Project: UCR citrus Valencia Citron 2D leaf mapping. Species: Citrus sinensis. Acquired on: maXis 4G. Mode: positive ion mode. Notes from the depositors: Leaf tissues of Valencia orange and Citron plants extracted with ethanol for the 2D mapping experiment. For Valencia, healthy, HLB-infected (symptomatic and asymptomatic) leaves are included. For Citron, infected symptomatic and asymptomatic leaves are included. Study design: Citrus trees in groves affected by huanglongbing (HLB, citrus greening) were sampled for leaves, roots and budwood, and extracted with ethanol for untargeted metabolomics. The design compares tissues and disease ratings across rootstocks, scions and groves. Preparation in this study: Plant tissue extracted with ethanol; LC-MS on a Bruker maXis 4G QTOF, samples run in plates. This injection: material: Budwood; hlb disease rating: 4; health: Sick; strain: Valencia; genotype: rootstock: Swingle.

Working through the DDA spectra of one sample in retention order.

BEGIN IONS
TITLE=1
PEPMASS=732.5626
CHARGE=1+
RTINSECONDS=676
570.5098 100 C34H68NO5+ (C6H10O5 lost)
571.5132 38
552.4998 33 C34H66NO4+ (C6H12O6 lost)
262.2546 11
280.2650 11 C18H34NO+
553.5013 10
732.5650 8 C40H78NO10+ precursor
572.5152 6
298.2754 5 C18H36NO2+
534.4883 4 C34H64NO3+ (C6H14O7 lost)
263.2369 3
554.5024 2
END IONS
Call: C40H78NO10+; most likely C40H77NO10 as [M+H]+. No structure assigned.

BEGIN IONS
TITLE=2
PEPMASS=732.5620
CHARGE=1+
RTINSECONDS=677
570.5104 100 C34H68NO5+ (C6H10O5 lost)
571.5128 37
552.4993 24 C34H66NO4+ (C6H12O6 lost)
280.2635 14 C18H34NO+
732.5652 8 C40H78NO10+ precursor
572.5155 7
553.5114 7
262.2527 7 C18H32N+
298.2748 6 C18H36NO2+
534.4893 4 C34H64NO3+ (C6H14O7 lost)
281.2682 4
263.2596 3
263.2368 3
272.2615 2
535.4952 2
END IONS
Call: C40H78NO10+; most likely C40H77NO10 as [M+H]+. No structure assigned.

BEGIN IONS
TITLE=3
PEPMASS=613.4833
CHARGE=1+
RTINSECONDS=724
613.4835 100 C39H65O5+ precursor
335.2578 15 C21H35O3+
595.4706 8 C39H63O4+ (H2O lost)
261.2212 6 C18H29O+
259.2054 5 C18H27O+
337.2719 4
596.4790 4 C39H64O4+•
131.0857 3 C10H11+
333.2441 3 C21H33O3+
336.2612 3
173.1338 3
145.1022 2 C11H13+
81.0701 2 C6H9+
149.1322 2 C11H17+
123.1171 2 C9H15+
147.1163 2 C11H15+
109.1012 2 C8H13+
95.0863 2 C7H11+
133.1014 2 C10H13+
135.1179 2 C10H15+
171.1162 2 C13H15+
119.0842 2
END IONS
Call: C39H65O5+; most likely C39H64O5 as [M+H]+. No structure assigned.

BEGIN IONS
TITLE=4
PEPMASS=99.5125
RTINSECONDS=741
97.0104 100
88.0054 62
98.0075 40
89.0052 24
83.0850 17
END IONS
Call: Unassigned.

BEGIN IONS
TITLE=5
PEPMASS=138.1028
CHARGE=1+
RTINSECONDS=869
138.1030 100 C7H12N3+ precursor
110.0723 7 C5H8N3+ (C2H4 lost)
95.0598 4 C5H7N2+ (C2H5N lost)
96.0539 4
121.0964 3
116.9712 3
122.0618 3
121.0758 2 C7H9N2+ (NH3 lost)
END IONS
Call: C7H12N3+; most likely C7H11N3 as [M+H]+. No structure assigned.
Candidates for C7H11N3 [M+H]+, with the chance of each: 1,4,5,6,7,8-hexahydroimidazo[4,5-b]azepine, c1nc2c([nH]1)CCCCN2 (0.11); 1-ethyl-5-prop-1-en-2-yl-1,2,4-triazole, C=C(C)c1ncnn1CC (0.04); 3-cyclopropyl-5-methyl-1H-pyrazol-4-amine, Cc1[nH]nc(C2CC2)c1N (0.04); something else (0.81)
